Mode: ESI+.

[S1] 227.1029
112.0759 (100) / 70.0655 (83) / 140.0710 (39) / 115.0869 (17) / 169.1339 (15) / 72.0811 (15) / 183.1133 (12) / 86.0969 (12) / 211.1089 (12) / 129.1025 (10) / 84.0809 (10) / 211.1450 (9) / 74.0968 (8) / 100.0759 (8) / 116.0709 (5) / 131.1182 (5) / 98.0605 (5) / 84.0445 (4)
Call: C10H15N2O4+; most likely C10H14N2O4 as [M+H]+. No structure assigned. Retention time: 0.6 min.
Peak assignments: 183.1133 C9H15N2O2+ (loss of CO2); 140.0710 C7H10NO2+ (loss of C3H5NO2); 129.1025 C6H13N2O+ (loss of C4H2O3); 116.0709 C5H10NO2+; 115.0869 C5H11N2O+; 112.0759 C6H10NO+; 100.0759 C5H10NO+; 98.0605 C5H8NO+; 86.0969 C5H12N+; 84.0809 C5H10N+; 84.0445 C4H6NO+; 74.0968 C4H12N+; 72.0811 C4H10N+; 70.0655 C4H8N+

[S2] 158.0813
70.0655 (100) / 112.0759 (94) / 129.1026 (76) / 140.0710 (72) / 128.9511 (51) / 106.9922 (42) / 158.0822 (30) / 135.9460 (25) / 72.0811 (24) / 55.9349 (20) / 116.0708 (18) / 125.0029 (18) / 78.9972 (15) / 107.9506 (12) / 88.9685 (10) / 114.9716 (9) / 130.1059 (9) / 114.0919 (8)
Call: C7H12NO3+; most likely C7H11NO3 as [M+H]+. No structure assigned. Retention time: 0.6 min.
Peak assignments: 158.0822 C7H12NO3+ precursor; 140.0710 C7H10NO2+ (loss of H2O); 116.0708 C5H10NO2+ (loss of C2H2O); 114.0919 C6H12NO+ (loss of CO2); 112.0759 C6H10NO+ (loss of CH2O2); 72.0811 C4H10N+ (loss of C3H2O3); 70.0655 C4H8N+ (loss of C3H4O3)
Possible structures for C7H11NO3 [M+H]+ (probability): N-acetylproline, CC(=O)N1CCCC1C(=O)O 0.46; none of these 0.54

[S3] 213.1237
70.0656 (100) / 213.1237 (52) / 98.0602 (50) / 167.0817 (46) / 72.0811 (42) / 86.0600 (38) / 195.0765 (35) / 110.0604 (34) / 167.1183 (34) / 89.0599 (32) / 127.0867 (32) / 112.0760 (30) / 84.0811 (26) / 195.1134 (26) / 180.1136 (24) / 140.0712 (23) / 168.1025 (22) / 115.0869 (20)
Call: C10H17N2O3+; most likely C10H16N2O3 as [M+H]+. No structure assigned. Likely class: Carboxylic acids and derivatives. Retention time: 0.6 min.
Peak assignments: 213.1237 C10H17N2O3+ precursor; 195.1134 C10H15N2O2+ (loss of H2O); 168.1025 C9H14NO2+ (loss of CH3NO); 167.1183 C9H15N2O+ (loss of CH2O2); 167.0817 C8H11N2O2+ (loss of C2H6O); 140.0712 C7H10NO2+ (loss of C3H7NO); 127.0867 C6H11N2O+ (loss of C4H6O2); 115.0869 C5H11N2O+ (loss of C5H6O2); 112.0760 C6H10NO+; 110.0604 C6H8NO+; 98.0602 C5H8NO+; 89.0599 C4H9O2+; 86.0600 C4H8NO+; 84.0811 C5H10N+; 72.0811 C4H10N+; 70.0656 C4H8N+

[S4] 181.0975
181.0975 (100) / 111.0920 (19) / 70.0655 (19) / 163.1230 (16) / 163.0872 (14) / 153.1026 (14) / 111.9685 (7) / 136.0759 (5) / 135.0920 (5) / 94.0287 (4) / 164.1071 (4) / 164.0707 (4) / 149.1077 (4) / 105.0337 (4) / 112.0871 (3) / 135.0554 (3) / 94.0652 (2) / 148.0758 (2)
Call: The ion is C9H13N2O2+. Retention time: 0.6 min.
Peak assignments: 181.0975 C9H13N2O2+ precursor; 164.0707 C9H10NO2+ (loss of NH3); 163.0872 C9H11N2O+ (loss of H2O); 153.1026 C8H13N2O+ (loss of CO); 136.0759 C8H10NO+ (loss of CH3NO); 135.0920 C8H11N2+ (loss of CH2O2); 135.0554 C7H7N2O+ (loss of C2H6O); 111.0920 C6H11N2+ (loss of C3H2O2); 105.0337 C7H5O+ (loss of C2H8N2O); 94.0652 C6H8N+ (loss of C3H5NO2); 94.0287 C5H4NO+ (loss of C4H9NO); 70.0655 C4H8N+

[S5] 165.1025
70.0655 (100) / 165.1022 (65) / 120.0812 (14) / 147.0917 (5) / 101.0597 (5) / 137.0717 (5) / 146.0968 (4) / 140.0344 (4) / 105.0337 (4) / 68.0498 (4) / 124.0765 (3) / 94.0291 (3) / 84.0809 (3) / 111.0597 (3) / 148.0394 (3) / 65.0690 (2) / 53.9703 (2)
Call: The ion is C9H13N2O+. Retention time: 0.6 min.
Peak assignments: 165.1022 C9H13N2O+ precursor; 147.0917 C9H11N2+ (loss of H2O); 137.0717 C7H9N2O+ (loss of C2H4); 120.0812 C8H10N+ (loss of CH3NO); 70.0655 C4H8N+ (loss of C5H5NO)

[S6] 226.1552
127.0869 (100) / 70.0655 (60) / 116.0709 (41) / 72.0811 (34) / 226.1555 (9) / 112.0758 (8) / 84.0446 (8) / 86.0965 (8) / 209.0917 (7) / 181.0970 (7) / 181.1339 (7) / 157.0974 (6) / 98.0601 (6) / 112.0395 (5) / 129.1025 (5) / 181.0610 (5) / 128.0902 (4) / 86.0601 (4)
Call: The ion is C11H20N3O2+. Retention time: 0.7 min.
Peak assignments: 226.1555 C11H20N3O2+ precursor; 181.1339 C10H17N2O+ (loss of CH3NO); 181.0970 C9H13N2O2+ (loss of C2H7N); 157.0974 C7H13N2O2+ (loss of C4H7N); 129.1025 C6H13N2O+ (loss of C5H7NO); 127.0869 C6H11N2O+ (loss of C5H9NO); 116.0709 C5H10NO2+; 112.0758 C6H10NO+; 112.0395 C5H6NO2+; 98.0601 C5H8NO+; 86.0965 C5H12N+; 84.0446 C4H6NO+; 72.0811 C4H10N+; 70.0655 C4H8N+

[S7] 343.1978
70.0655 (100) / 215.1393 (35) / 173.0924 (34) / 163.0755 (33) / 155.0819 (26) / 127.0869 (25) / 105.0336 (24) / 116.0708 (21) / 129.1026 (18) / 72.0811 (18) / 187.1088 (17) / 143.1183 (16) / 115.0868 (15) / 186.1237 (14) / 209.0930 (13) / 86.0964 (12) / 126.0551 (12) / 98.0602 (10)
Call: C15H27N4O5+; most likely C15H26N4O5 as [M+H]+. No structure assigned. Retention time: 0.7 min.
Peak assignments: 215.1393 C10H19N2O3+; 209.0930 C10H13N2O3+; 187.1088 C8H15N2O3+; 186.1237 C8H16N3O2+; 173.0924 C7H13N2O3+; 163.0755 C10H11O2+; 155.0819 C7H11N2O2+; 143.1183 C7H15N2O+; 129.1026 C6H13N2O+; 127.0869 C6H11N2O+; 126.0551 C6H8NO2+; 116.0708 C5H10NO2+; 115.0868 C5H11N2O+; 105.0336 C7H5O+; 98.0602 C5H8NO+; 86.0964 C5H12N+; 72.0811 C4H10N+; 70.0655 C4H8N+

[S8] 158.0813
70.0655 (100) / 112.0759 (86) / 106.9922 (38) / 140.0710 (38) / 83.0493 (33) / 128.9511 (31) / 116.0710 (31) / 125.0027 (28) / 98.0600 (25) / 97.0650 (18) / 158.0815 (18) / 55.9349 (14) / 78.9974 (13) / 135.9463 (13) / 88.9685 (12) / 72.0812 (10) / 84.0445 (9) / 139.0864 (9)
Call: C7H12NO3+; most likely C7H11NO3 as [M+H]+. No structure assigned. Retention time: 0.7 min.
Peak assignments: 158.0815 C7H12NO3+ precursor; 140.0710 C7H10NO2+ (loss of H2O); 116.0710 C5H10NO2+ (loss of C2H2O); 112.0759 C6H10NO+ (loss of CH2O2); 98.0600 C5H8NO+ (loss of C2H4O2); 97.0650 C6H9O+ (loss of CH3NO2); 84.0445 C4H6NO+ (loss of C3H6O2); 83.0493 C5H7O+ (loss of C2H5NO2); 72.0812 C4H10N+ (loss of C3H2O3); 70.0655 C4H8N+ (loss of C3H4O3)
Possible structures for C7H11NO3 [M+H]+ (probability): N-acetylproline, CC(=O)N1CCCC1C(=O)O 0.45; none of these 0.55

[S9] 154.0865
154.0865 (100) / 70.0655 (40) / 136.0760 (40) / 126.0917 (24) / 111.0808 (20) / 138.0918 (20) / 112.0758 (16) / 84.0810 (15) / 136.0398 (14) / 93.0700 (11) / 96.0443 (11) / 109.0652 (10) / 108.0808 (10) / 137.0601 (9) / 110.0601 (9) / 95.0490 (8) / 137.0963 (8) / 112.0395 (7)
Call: The ion is C8H12NO2+. Retention time: 0.7 min.
Peak assignments: 154.0865 C8H12NO2+ precursor; 137.0601 C8H9O2+ (loss of NH3); 136.0760 C8H10NO+ (loss of H2O); 126.0917 C7H12NO+ (loss of CO); 112.0758 C6H10NO+ (loss of C2H2O); 112.0395 C5H6NO2+ (loss of C3H6); 111.0808 C7H11O+ (loss of HNCO); 110.0601 C6H8NO+ (loss of C2H4O); 109.0652 C7H9O+ (loss of CH3NO); 108.0808 C7H10N+ (loss of CH2O2); 96.0443 C5H6NO+ (loss of C3H6O); 95.0490 C6H7O+ (loss of C2H5NO); 93.0700 C7H9+ (loss of CH3NO2); 84.0810 C5H10N+ (loss of C3H2O2); 70.0655 C4H8N+ (loss of C4H4O2)

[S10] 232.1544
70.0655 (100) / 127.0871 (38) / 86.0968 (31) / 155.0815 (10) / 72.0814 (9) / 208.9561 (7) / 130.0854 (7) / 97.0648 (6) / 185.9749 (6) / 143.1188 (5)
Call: The ion is C11H22NO4+. Retention time: 0.7 min.
Peak assignments: 97.0648 C6H9O+; 86.0968 C5H12N+; 72.0814 C4H10N+; 70.0655 C4H8N+

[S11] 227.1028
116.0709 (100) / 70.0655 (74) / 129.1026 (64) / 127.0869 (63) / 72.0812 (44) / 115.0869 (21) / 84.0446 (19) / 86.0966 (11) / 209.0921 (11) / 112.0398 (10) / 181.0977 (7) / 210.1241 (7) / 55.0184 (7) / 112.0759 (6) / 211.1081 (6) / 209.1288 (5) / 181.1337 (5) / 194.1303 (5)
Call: C10H15N2O4+; most likely C10H14N2O4 as [M+H]+. No structure assigned. Retention time: 0.7 min.
Peak assignments: 209.0921 C10H13N2O3+ (loss of H2O); 181.0977 C9H13N2O2+ (loss of CH2O2); 129.1026 C6H13N2O+ (loss of C4H2O3); 127.0869 C6H11N2O+; 116.0709 C5H10NO2+; 115.0869 C5H11N2O+; 112.0759 C6H10NO+; 112.0398 C5H6NO2+; 86.0966 C5H12N+; 84.0446 C4H6NO+; 72.0812 C4H10N+; 70.0655 C4H8N+; 55.0184 C3H3O+

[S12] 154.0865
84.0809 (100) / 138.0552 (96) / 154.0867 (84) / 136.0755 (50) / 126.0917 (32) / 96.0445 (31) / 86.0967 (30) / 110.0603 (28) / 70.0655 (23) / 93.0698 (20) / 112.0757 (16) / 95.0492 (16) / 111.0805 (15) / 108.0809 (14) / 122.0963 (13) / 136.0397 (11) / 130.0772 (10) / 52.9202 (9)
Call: The ion is C8H12NO2+. Retention time: 0.8 min.
Peak assignments: 154.0867 C8H12NO2+ precursor; 138.0552 C7H8NO2+ (loss of CH4); 136.0755 C8H10NO+ (loss of H2O); 126.0917 C7H12NO+ (loss of CO); 112.0757 C6H10NO+ (loss of C2H2O); 111.0805 C7H11O+ (loss of HNCO); 110.0603 C6H8NO+ (loss of C2H4O); 108.0809 C7H10N+ (loss of CH2O2); 96.0445 C5H6NO+ (loss of C3H6O); 95.0492 C6H7O+ (loss of C2H5NO); 93.0698 C7H9+ (loss of CH3NO2); 84.0809 C5H10N+ (loss of C3H2O2); 70.0655 C4H8N+ (loss of C4H4O2)

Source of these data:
Species: Homo sapiens
Mass spectrometer: Q Exactive
Preparation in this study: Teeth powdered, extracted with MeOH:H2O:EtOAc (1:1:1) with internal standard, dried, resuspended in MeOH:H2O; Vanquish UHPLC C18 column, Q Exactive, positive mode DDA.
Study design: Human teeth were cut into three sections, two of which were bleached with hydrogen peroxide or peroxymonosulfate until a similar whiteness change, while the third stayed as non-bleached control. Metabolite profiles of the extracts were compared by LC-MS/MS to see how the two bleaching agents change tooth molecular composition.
Material: tooth crown (enamel and dentin)
Treatment: peroxymonosulfate bleaching
Method: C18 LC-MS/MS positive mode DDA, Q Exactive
Dataset: phase 3 300 human teeth samples
